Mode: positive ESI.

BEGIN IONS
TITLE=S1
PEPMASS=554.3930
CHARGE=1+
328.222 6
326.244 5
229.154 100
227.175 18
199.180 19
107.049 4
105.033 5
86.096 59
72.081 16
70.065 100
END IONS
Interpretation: Ion C28H52N5O6+, likely [M+H]+ of C28H51N5O6; structure open. Class: Polypeptides. Confidence 0.94. RT 298 s.
Peak assignments: 70.065 = C4H8N+; 72.081 = C4H10N+; 86.096 = C5H12N+; 105.033 = C7H5O+; 107.049 = C7H7O+; 199.180 = C11H23N2O+; 227.175 = C12H23N2O2+; 229.154 = C11H21N2O3+; 326.244 = C17H32N3O3+; 328.222 = C16H30N3O4+

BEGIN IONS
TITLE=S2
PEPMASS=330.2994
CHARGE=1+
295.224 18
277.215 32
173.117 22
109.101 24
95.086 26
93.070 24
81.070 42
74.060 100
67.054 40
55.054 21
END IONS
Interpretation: The ion is C19H40NO3+. Confidence 0.93. RT 416 s.
Peak assignments: 55.054 = C4H7+; 67.054 = C5H7+; 74.060 = C3H8NO+; 81.070 = C6H9+; 93.070 = C7H9+; 95.086 = C7H11+; 109.101 = C8H13+; 173.117 = C9H17O3+ loss of C10H23N

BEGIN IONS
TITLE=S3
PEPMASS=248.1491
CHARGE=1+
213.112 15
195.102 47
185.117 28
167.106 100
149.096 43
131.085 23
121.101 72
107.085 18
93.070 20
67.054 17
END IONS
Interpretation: Ion C11H22NO5+, likely [M+NH4]+ of C11H18O5; structure open. Confidence 0.96. RT 291 s.
Peak assignments: 67.054 = C5H7+ loss of C6H15NO5; 93.070 = C7H9+ loss of C4H13NO5; 107.085 = C8H11+ loss of C3H11NO5; 121.101 = C9H13+ loss of C2H9NO5; 131.085 = C10H11+ loss of CH11NO5; 149.096 = C10H13O+ loss of CH9NO4; 167.106 = C10H15O2+ loss of CH7NO3; 185.117 = C10H17O3+ loss of CH5NO2; 195.102 = C11H15O3+ loss of 2 H2O + NH3; 213.112 = C11H17O4+ loss of H2O + NH3

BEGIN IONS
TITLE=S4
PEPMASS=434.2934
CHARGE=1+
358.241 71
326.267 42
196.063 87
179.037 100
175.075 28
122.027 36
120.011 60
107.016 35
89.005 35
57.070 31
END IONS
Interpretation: Ion C22H44NO5S+, likely [M+H]+ of C22H43NO5S; structure open. Class: Carboxylic acids and derivatives. Confidence 0.97. RT 482 s.
Peak assignments: 57.070 = C4H9+; 89.005 = C3H5OS+; 107.016 = C3H7O2S+; 120.011 = C3H6NO2S+; 122.027 = C3H8NO2S+; 175.075 = C11H11O2+; 179.037 = C6H11O4S+; 196.063 = C6H14NO4S+; 326.267 = C19H36NO3+ loss of C3H8O2S; 358.241 = C19H36NO3S+ loss of C3H8O2
Structure candidates for C22H43NO5S [M+H]+, most likely first: CCCCCCCCCCCCCCCC(=O)NC(CSCC(O)CO)C(=O)O (0.50); CCCCCCCCCCCCCCCC(=O)NC(CSC(CO)CO)C(=O)O (0.09); other (0.41)

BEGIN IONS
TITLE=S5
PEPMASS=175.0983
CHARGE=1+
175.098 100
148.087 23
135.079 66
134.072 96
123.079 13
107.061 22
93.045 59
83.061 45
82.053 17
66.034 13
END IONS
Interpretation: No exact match. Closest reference: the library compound, CCc1noc(C2CN=CNC2)n1 ([M+H-H2O]+ 163.0978), shifted by +12.0000 (+C). That gives C9H11N4+. The formula is firmer than the structure. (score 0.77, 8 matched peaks). RT 594 s.
Peak assignments: 66.034 = C4H4N+ loss of C5H7N3; 93.045 = C5H5N2+ loss of C4H6N2; 107.061 = C6H7N2+ loss of C3H4N2; 123.079 = C6H9N3+•; 134.072 = C7H8N3+ loss of C2H3N; 135.079 = C7H9N3+•; 148.087 = C8H10N3+ loss of HCN; 175.098 = C9H11N4+ precursor

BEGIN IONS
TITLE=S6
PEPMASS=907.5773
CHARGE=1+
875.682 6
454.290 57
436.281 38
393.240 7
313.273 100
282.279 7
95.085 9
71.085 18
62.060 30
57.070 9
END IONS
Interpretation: The ion is C42H89N2O14P2+. Class: Glycerophospholipids. Confidence 0.99. RT 460 s.
Peak assignments: 57.070 = C4H9+; 62.060 = C2H8NO+; 71.085 = C5H11+; 95.085 = C7H11+; 282.279 = C18H36NO+; 313.273 = C19H37O3+; 393.240 = C19H38O6P+; 436.281 = C21H43NO6P+

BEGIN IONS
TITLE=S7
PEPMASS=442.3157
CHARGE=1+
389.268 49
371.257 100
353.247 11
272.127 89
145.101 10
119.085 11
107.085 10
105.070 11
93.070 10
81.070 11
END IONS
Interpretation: Ion C24H44NO6+, likely [M+NH4]+ of C24H40O6; structure open. Class: Steroids and steroid derivatives. Confidence 0.95. RT 340 s.
Peak assignments: 81.070 = C6H9+; 93.070 = C7H9+; 105.070 = C8H9+; 107.085 = C8H11+; 119.085 = C9H11+; 145.101 = C11H13+; 353.247 = C24H33O2+ loss of H11NO4; 371.257 = C24H35O3+ loss of H9NO3; 389.268 = C24H37O4+ loss of 2 H2O + NH3
Structure candidates for C24H40O6 [M+NH4]+, most likely first: alpha-Phocaecholic acid, CC(CC(O)C(=O)O)C1CCC2C3C(O)CC4CC(O)CCC4(C)C3CC(O)C12C (0.15); CC(CC(O)C(=O)O)C1CC(O)C2C3C(O)CC4CC(O)CCC4(C)C3CCC12C (0.08); CC(CCC(=O)O)C1(O)CCC2C3C(O)CC4CC(O)CCC4(C)C3CC(O)C21C (0.06); 1beta-Hydroxycholic acid, CC(CCC(=O)O)C1CCC2C3C(O)CC4CC(O)CC(O)C4(C)C3CC(O)C12C (0.04); 1b,3a,7b-Trihydroxy-5b-cholanoic acid, CC12CCC3C(C(O)CC4CC(O)CC(O)C43C)C1CCC2C(O)CCCC(=O)O (0.03); other (0.64)

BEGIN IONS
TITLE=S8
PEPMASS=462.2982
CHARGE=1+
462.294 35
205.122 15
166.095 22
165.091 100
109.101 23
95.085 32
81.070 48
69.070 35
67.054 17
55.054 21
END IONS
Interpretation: Tentative composition C23H45NO6P+. This ion alone may not settle the call. Confidence 0.75. RT 453 s.
Peak assignments: 55.054 = C4H7+; 67.054 = C5H7+; 69.070 = C5H9+; 81.070 = C6H9+; 95.085 = C7H11+; 109.101 = C8H13+; 165.091 = C10H13O2+; 205.122 = C13H17O2+; 462.294 = C23H45NO6P+ precursor

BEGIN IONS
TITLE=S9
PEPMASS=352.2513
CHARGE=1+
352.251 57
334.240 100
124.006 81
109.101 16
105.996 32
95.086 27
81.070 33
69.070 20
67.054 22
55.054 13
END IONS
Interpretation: Ion C17H38NO4S+, likely [M+H]+ of C17H37NO4S; structure open. Class: Organic sulfonic acids and derivatives. Confidence 0.95. RT 423 s.
Peak assignments: 55.054 = C4H7+; 67.054 = C5H7+; 69.070 = C5H9+; 81.070 = C6H9+; 95.086 = C7H11+; 105.996 = C2H4NO2S+; 109.101 = C8H13+; 124.006 = C2H6NO3S+; 334.240 = C17H36NO3S+ loss of H2O; 352.251 = C17H38NO4S+ precursor
Structure candidates for C17H37NO4S [M+H]+, most likely first: Capnine, CC(C)CCCCCCCCCCCC(O)C(N)CS(=O)(=O)O (0.30); CCCCCCCCCCCCCCC(O)C(N)CS(=O)(=O)O (in silico) (0.08); other (0.62)

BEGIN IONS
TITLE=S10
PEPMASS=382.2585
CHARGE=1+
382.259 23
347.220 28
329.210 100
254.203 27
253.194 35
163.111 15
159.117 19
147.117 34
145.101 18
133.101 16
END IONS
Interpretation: Ion C21H36NO5+, likely [M+NH4]+ of C21H32O5; structure open. Class: Steroids and steroid derivatives. Confidence 0.91. RT 293 s.
Peak assignments: 133.101 = C10H13+; 145.101 = C11H13+; 147.117 = C11H15+; 159.117 = C12H15+; 163.111 = C11H15O+; 253.194 = C19H25+ loss of C2H11NO5; 254.203 = C19H26+•; 329.210 = C21H29O3+ loss of 2 H2O + NH3; 347.220 = C21H31O4+ loss of H2O + NH3; 382.259 = C21H36NO5+ precursor

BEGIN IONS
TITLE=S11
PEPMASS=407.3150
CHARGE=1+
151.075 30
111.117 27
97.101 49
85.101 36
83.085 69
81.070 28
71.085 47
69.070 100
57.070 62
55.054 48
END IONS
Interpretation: Tentative composition C25H43O4+. Confidence 0.69. RT 459 s.
Peak assignments: 55.054 = C4H7+; 57.070 = C4H9+; 69.070 = C5H9+; 71.085 = C5H11+; 81.070 = C6H9+; 83.085 = C6H11+; 85.101 = C6H13+; 97.101 = C7H13+; 111.117 = C8H15+; 151.075 = C9H11O2+

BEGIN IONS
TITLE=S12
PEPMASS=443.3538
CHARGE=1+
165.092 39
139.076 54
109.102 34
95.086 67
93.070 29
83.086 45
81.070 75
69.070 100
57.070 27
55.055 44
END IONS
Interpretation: Level 3: related to FA 22:1, with +C7H4O (+104.0262 Da). Ion C29H47O3+, neutral C29H46O3. The link is tentative. RT 513 s.
Peak assignments: 55.055 = C4H7+; 57.070 = C4H9+; 69.070 = C5H9+; 81.070 = C6H9+; 83.086 = C6H11+; 93.070 = C7H9+; 95.086 = C7H11+; 109.102 = C8H13+

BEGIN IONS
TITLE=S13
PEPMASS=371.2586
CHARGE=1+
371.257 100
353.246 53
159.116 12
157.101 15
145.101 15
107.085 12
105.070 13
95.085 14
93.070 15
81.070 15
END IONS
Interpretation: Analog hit: Gitoxigenin | CC12CCC(O)CC1CCC1C2CCC2(C)C(C3=CC(=O)OC3)C(O)CC12O | [M+H-H2O]+ | delta -1.9793 | +CH2 -O. Ion formula C24H35O3+. The scaffold is a hypothesis. Co-elutes with S7, which gives this ion as a fragment: possibly formed in the source. RT 338 s.
Peak assignments: 81.070 = C6H9+; 93.070 = C7H9+; 95.085 = C7H11+; 105.070 = C8H9+; 107.085 = C8H11+; 145.101 = C11H13+; 157.101 = C12H13+; 159.116 = C12H15+; 353.246 = C24H33O2+ loss of H2O; 371.257 = C24H35O3+ precursor

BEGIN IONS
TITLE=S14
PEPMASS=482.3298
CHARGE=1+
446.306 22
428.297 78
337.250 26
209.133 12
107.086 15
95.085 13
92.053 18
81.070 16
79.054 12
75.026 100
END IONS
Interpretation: Ion C27H48NO4S+, likely [M+H]+ of C27H47NO4S; structure open. Class: Steroids and steroid derivatives. Confidence 0.96. RT 382 s.
Peak assignments: 75.026 = C3H7S+; 79.054 = C6H7+; 81.070 = C6H9+; 92.053 = C3H10NS+; 95.085 = C7H11+; 107.086 = C8H11+; 209.133 = C16H17+; 428.297 = C27H42NOS+ loss of 3 H2O
Structure candidates for C27H47NO4S [M+H]+, most likely first: CSCCNC(=O)CCC(C)C1CCC2C3C(O)CC4CC(O)CCC4(C)C3CC(O)C12C (0.45); CSCCNC(=O)CCC(C)C1CCC2C3C(O)C(O)C4CC(O)CCC4(C)C3CCC12C (0.14); CSCCNC(=O)CCC(C)C1C(O)CC2C3C(O)CC4CC(O)CCC4(C)C3CCC21C (in silico) (0.03); other (0.38)

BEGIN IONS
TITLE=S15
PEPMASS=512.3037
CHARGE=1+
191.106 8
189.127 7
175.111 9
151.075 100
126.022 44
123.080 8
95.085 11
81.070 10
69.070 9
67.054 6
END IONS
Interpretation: Ion C27H46NO6S+, likely [M+H]+ of C27H45NO6S; structure open. Confidence 0.95. RT 487 s.
Peak assignments: 67.054 = C5H7+; 69.070 = C5H9+; 81.070 = C6H9+; 95.085 = C7H11+; 123.080 = C8H11O+; 126.022 = C2H8NO3S+; 151.075 = C9H11O2+; 175.111 = C12H15O+; 189.127 = C13H17O+; 191.106 = C12H15O2+
Structure candidates for C27H45NO6S [M+H]+, most likely first: Cc1c(O)cc2c(c1C)OC(C)(CCCC(C)CCCC(C)CCC(=O)NCCS(=O)(=O)O)CC2 (in silico) (0.15); other (0.85)

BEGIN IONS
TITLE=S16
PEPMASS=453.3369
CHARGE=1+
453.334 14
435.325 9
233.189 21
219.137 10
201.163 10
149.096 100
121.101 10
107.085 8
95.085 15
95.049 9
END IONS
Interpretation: The ion is C30H45O3+. Confidence 1.00. RT 484 s.
Peak assignments: 95.049 = C6H7O+; 95.085 = C7H11+; 107.085 = C8H11+; 121.101 = C9H13+; 149.096 = C10H13O+; 201.163 = C15H21+; 219.137 = C14H19O2+; 233.189 = C16H25O+; 435.325 = C30H43O2+ loss of H2O; 453.334 = C30H45O3+ precursor

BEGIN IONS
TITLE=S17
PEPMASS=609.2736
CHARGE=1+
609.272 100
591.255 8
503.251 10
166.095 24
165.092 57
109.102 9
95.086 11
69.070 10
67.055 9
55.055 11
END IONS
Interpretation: C30H35F2N8O4+ fits the precursor and fragments; [M+H]+ of C30H34F2N8O4. Structure not assigned. RT 516 s.
Peak assignments: 55.055 = C4H7+; 67.055 = C5H7+; 69.070 = C5H9+; 95.086 = C7H11+; 109.102 = C8H13+; 609.272 = C30H35F2N8O4+ precursor

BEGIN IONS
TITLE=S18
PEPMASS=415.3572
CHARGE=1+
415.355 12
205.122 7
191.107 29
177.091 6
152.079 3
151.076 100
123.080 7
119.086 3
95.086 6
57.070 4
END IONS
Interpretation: Tentative composition C28H47O2+. Class: Prenol lipids. Confidence 0.87. RT 550 s.
Peak assignments: 95.086 = C7H11+; 123.080 = C8H11O+; 151.076 = C9H11O2+; 177.091 = C11H13O2+; 191.107 = C12H15O2+; 205.122 = C13H17O2+; 415.355 = C28H47O2+ precursor

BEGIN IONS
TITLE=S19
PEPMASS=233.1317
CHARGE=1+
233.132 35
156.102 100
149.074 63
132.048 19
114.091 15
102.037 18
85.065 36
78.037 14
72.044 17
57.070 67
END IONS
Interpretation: Ion C10H21N2O2S+, likely [M+H]+ of C10H20N2O2S; structure open. Class: Carboxylic acids and derivatives. Confidence 0.99. RT 311 s.
Peak assignments: 57.070 = C4H9+ loss of C6H12N2O2S; 72.044 = C3H6NO+ loss of C7H15NOS; 78.037 = C2H8NS+ loss of C8H13NO2; 85.065 = C5H9O+ loss of C5H12N2OS; 102.037 = C4H8NS+ loss of C6H13NO2; 114.091 = C6H12NO+ loss of C4H9NOS; 132.048 = C5H10NOS+ loss of C5H11NO; 149.074 = C5H13N2OS+ loss of C5H8O; 156.102 = C8H14NO2+ loss of C2H7NS; 233.132 = C10H21N2O2S+ precursor
Structure candidates for C10H20N2O2S [M+H]+, most likely first: CCC(C)C(=O)NCCC(=O)NCCS (in silico) (0.15); other (0.85)

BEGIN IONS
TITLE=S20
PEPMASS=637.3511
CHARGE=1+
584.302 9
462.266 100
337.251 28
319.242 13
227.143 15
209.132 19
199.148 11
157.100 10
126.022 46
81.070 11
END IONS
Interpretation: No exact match. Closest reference: Taurocholic acid, CC(CCC(=O)NCCS(=O)(=O)O)C1CCC2C3C(O)CC4CC(O)CCC4(C)C3CC(O)C12C ([M+NH4]+ 533.3255), shifted by +104.0262 (+C7H4O). Likely C33H49NO8S, observed as [M+NH4]+. The scaffold is a hypothesis. RT 431 s.
Peak assignments: 81.070 = C6H9+; 126.022 = C2H8NO3S+; 157.100 = C12H13+; 199.148 = C15H19+; 227.143 = C16H19O+; 462.266 = C26H40NO4S+ loss of C7H13NO4; 584.302 = C33H46NO6S+ loss of 2 H2O + NH3

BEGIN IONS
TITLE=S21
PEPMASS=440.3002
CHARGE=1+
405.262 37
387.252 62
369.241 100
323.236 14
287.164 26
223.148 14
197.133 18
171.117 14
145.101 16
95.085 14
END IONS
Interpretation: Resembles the [M+NH4]+ spectrum of 3-Dehydrocholic acid (CC(CCC(=O)O)C1CCC2C3C(O)CC4CC(=O)CCC4(C)C3CC(O)C12C, m/z 424.3057); the precursor differs by +O. Ion C24H42NO6+, neutral C24H38O6. The link is tentative. RT 312 s.
Peak assignments: 95.085 = C7H11+; 145.101 = C11H13+; 171.117 = C13H15+; 197.133 = C15H17+; 369.241 = C24H33O3+ loss of H9NO3; 387.252 = C24H35O4+ loss of 2 H2O + NH3

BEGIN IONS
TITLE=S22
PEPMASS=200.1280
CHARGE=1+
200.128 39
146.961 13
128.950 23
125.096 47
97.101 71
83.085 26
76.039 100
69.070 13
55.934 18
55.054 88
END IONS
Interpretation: The ion is C10H18NO3+. Class: Carboxylic acids and derivatives. Confidence 1.00. RT 305 s.
Peak assignments: 55.054 = C4H7+ loss of C6H11NO3; 69.070 = C5H9+ loss of C5H9NO3; 76.039 = C2H6NO2+ loss of C8H12O; 83.085 = C6H11+ loss of C4H7NO3; 97.101 = C7H13+ loss of C3H5NO3; 125.096 = C8H13O+ loss of C2H5NO2; 200.128 = C10H18NO3+ precursor

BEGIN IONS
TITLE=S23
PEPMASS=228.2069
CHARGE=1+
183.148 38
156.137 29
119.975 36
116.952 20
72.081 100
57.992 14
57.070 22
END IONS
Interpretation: The ion is C12H26N3O+. Confidence 0.96. RT 305 s.
Peak assignments: 57.070 = C4H9+ loss of C8H17N3O; 72.081 = C4H10N+ loss of C8H16N2O; 156.137 = C9H18NO+ loss of C3H8N2; 183.148 = C10H19N2O+ loss of C2H7N

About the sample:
Organism or sample type: Mus musculus
MS platform: Q Exactive
Study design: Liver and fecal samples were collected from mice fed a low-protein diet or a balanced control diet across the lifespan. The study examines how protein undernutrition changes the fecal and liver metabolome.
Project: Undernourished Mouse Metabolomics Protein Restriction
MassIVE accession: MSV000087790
